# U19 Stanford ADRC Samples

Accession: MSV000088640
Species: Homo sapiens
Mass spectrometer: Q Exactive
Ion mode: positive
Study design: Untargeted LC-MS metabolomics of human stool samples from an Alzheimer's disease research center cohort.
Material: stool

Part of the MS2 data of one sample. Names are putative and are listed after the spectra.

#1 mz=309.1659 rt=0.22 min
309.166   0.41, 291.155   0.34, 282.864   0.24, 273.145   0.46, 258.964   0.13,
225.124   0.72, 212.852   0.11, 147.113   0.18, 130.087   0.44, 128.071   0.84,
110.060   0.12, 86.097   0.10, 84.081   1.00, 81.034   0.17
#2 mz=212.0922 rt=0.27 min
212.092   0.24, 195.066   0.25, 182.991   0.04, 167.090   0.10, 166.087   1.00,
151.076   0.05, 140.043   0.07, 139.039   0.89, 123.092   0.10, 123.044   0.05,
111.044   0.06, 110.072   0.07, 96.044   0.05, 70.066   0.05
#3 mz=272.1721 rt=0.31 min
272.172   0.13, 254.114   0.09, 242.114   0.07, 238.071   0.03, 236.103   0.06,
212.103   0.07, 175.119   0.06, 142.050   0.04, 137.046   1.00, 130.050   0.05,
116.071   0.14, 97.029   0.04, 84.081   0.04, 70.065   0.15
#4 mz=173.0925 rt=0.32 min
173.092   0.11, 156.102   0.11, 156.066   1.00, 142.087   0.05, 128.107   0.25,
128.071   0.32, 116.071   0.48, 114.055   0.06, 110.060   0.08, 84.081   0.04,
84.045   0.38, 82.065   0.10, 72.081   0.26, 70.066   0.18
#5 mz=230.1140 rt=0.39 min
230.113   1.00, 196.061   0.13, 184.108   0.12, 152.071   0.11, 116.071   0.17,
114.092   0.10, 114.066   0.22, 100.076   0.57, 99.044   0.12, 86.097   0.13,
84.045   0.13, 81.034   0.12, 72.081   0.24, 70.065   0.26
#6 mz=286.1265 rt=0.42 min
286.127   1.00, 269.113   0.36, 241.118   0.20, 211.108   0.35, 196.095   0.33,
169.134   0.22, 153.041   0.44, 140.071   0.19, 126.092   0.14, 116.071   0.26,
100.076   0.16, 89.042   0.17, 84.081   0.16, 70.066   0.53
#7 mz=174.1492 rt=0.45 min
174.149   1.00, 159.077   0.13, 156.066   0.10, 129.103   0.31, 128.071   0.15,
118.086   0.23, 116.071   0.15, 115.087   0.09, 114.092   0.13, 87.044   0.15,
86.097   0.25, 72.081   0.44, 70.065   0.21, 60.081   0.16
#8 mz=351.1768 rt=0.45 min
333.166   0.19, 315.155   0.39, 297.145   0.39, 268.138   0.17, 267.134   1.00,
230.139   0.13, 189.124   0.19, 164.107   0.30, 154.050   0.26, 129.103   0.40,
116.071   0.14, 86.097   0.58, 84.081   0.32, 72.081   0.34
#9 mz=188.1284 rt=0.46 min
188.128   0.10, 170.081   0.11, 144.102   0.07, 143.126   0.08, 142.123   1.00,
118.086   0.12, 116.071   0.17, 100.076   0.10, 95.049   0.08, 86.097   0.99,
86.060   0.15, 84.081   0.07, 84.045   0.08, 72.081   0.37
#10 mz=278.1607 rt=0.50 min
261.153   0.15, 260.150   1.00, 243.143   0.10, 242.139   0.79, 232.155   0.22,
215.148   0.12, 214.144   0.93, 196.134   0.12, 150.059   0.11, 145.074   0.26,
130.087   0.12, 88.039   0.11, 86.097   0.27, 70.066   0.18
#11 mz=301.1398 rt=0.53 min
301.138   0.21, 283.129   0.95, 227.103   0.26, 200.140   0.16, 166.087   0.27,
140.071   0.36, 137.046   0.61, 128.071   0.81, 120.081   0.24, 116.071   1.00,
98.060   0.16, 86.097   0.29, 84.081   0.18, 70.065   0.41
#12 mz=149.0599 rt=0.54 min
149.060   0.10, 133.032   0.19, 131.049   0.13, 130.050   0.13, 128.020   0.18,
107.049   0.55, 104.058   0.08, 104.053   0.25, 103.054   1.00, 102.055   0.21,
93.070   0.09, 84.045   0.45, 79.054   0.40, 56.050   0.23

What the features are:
1 (309.1659): Tentative: fructosyl-lysine (C12H24N2O7, [M+H]+), NC(CCCCNCC(=O)C(O)C(O)C(O)CO)C(=O)O, or a close isomer. Class: Organic acids and derivatives / Carboxylic acids and derivatives.
Peak formulas, by exact mass: 309.166 C12H25N2O7+ (precursor); 291.155 C12H23N2O6+ (H2O lost); 273.145 C12H21N2O5+ (2 H2O lost); 225.124 C11H17N2O3+ (CH8O4 lost); 147.113 C6H15N2O2+; 130.087 C6H12NO2+; 128.071 C6H10NO2+; 110.060 C6H8NO+; 86.097 C5H12N+; 84.081 C5H10N+; 81.034 C5H5O+
2 (212.0922): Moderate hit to methyldopa, c1(O)cc(CC(C)(N)C(=O)O)ccc1O; C10H13NO4 as [M+H]+. The formula is firmer than the structure. Belongs to Phenylpropanoids and polyketides / Phenylpropanoic acids.
Peak formulas, by exact mass: 212.092 C10H14NO4+ (precursor); 195.066 C10H11O4+ (NH3 lost); 166.087 C9H12NO2+ (CH2O2 lost); 151.076 C9H11O2+ (CH3NO2 lost); 139.039 C7H7O3+ (C3H7NO lost); 123.044 C7H7O2+ (C3H7NO2 lost); 111.044 C6H7O2+
3 (272.1721): Likely formula C11H21N5O3 ([M+H]+, ion C11H22N5O3+). Likely class: Carboxylic acids and derivatives.
Peak formulas, by exact mass: 272.172 C11H22N5O3+ (precursor); 212.103 C9H14N3O3+ (C2H8N2 lost); 175.119 C6H15N4O2+ (C5H7NO lost); 142.050 C6H8NO3+; 137.046 C5H5N4O+; 130.050 C5H8NO3+; 116.071 C5H10NO2+; 84.081 C5H10N+; 70.065 C4H8N+
4 (173.0925): The ion is C7H13N2O3+. Likely class: Carboxylic acids and derivatives.
Peak formulas, by exact mass: 173.092 C7H13N2O3+ (precursor); 156.066 C7H10NO3+ (NH3 lost); 128.071 C6H10NO2+ (CH3NO lost); 116.071 C5H10NO2+ (C2H3NO lost); 114.055 C5H8NO2+ (C2H5NO lost); 110.060 C6H8NO+ (CH5NO2 lost); 84.081 C5H10N+ (C2H3NO3 lost); 84.045 C4H6NO+ (C3H7NO2 lost); 82.065 C5H8N+ (C2H5NO3 lost); 72.081 C4H10N+; 70.066 C4H8N+
5 (230.1140): Likely formula C9H15N3O4 ([M+H]+, ion C9H16N3O4+).
Peak formulas, by exact mass: 230.113 C9H16N3O4+ (precursor); 184.108 C8H14N3O2+ (CH2O2 lost); 152.071 C8H10NO2+ (CH6N2O2 lost); 116.071 C5H10NO2+; 114.092 C6H12NO+; 114.066 C4H8N3O+; 100.076 C5H10NO+; 99.044 C5H7O2+; 86.097 C5H12N+; 84.045 C4H6NO+; 81.034 C5H5O+; 72.081 C4H10N+; 70.065 C4H8N+
6 (286.1265): The ion is C11H21NNaO6+. Another ion of the same compound would help confirm this.
Peak formulas, by exact mass: 286.127 C11H21NNaO6+ (precursor); 196.095 C8H15NNaO3+ (C3H6O3 lost); 140.071 C7H10NO2+; 126.092 C7H12NO+; 116.071 C5H10NO2+; 100.076 C5H10NO+; 84.081 C5H10N+; 70.066 C4H8N+
7 (174.1492): The ion is C9H20NO2+.
Peak formulas, by exact mass: 174.149 C9H20NO2+ (precursor); 118.086 C5H12NO2+ (C4H8 lost); 116.071 C5H10NO2+ (C4H10 lost); 114.092 C6H12NO+ (C3H8O lost); 87.044 C4H7O2+ (C5H13N lost); 86.097 C5H12N+ (C4H8O2 lost); 72.081 C4H10N+; 70.065 C4H8N+; 60.081 C3H10N+
8 (351.1768): Likely formula C14H26N2O8 ([M+H]+, ion C14H27N2O8+). Likely class: Carboxylic acids and derivatives.
Peak formulas, by exact mass: 333.166 C14H25N2O7+ (H2O lost); 315.155 C14H23N2O6+ (2 H2O lost); 297.145 C14H21N2O5+ (3 H2O lost); 267.134 C13H19N2O4+ (CH8O4 lost); 230.139 C11H20NO4+; 189.124 C8H17N2O3+; 164.107 C10H14NO+; 154.050 C7H8NO3+; 129.103 C6H13N2O+; 116.071 C5H10NO2+; 86.097 C5H12N+; 84.081 C5H10N+; 72.081 C4H10N+
Candidates for C14H26N2O8 [M+H]+, with the chance of each: 0.10 CC(C)CC(NCC(=O)C(O)C(O)C(O)CO)C(=O)NCC(=O)O (in silico); 0.03 CC(C)CC(NC(C=O)C(O)C(O)C(O)CO)C(=O)NCC(=O)O (in silico); 0.87 other
9 (188.1284): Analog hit: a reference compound | CCC=CC(=O)NC(C(=O)O)C(C)C | [M+H]+ | delta -12.0000 | -C. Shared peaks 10, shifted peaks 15. That gives C9H17NO3 ([M+H]+). Treat the relationship as a lead only.
Peak formulas, by exact mass: 188.128 C9H18NO3+ (precursor); 144.102 C7H14NO2+ (C2H4O lost); 142.123 C8H16NO+ (CH2O2 lost); 118.086 C5H12NO2+ (C4H6O lost); 116.071 C5H10NO2+ (C4H8O lost); 100.076 C5H10NO+ (C4H8O2 lost); 86.097 C5H12N+; 86.060 C4H8NO+; 84.081 C5H10N+; 84.045 C4H6NO+; 72.081 C4H10N+
10 (278.1607): Likely formula C12H23NO6 ([M+H]+, ion C12H24NO6+).
Peak formulas, by exact mass: 260.150 C12H22NO5+ (H2O lost); 242.139 C12H20NO4+ (2 H2O lost); 232.155 C11H22NO4+ (CH2O2 lost); 214.144 C11H20NO3+ (CH2O2 + H2O lost); 196.134 C11H18NO2+ (CH6O4 lost); 130.087 C6H12NO2+; 88.039 C3H6NO2+; 86.097 C5H12N+; 70.066 C4H8N+
11 (301.1398): Likely formula C13H20N2O6 ([M+H]+, ion C13H21N2O6+).
Peak formulas, by exact mass: 301.138 C13H21N2O6+ (precursor); 283.129 C13H19N2O5+ (H2O lost); 227.103 C10H15N2O4+ (C3H6O2 lost); 166.087 C9H12NO2+; 140.071 C7H10NO2+; 128.071 C6H10NO2+; 120.081 C8H10N+; 116.071 C5H10NO2+; 98.060 C5H8NO+; 86.097 C5H12N+; 84.081 C5H10N+; 70.065 C4H8N+
12 (149.0599): Likely formula C9H8O2 ([M+H]+, ion C9H9O2+).
Peak formulas, by exact mass: 149.060 C9H9O2+ (precursor); 131.049 C9H7O+ (H2O lost); 107.049 C7H7O+ (C2H2O lost); 103.054 C8H7+ (CH2O2 lost); 93.070 C7H9+ (C2O2 lost); 79.054 C6H7+ (C3H2O2 lost)
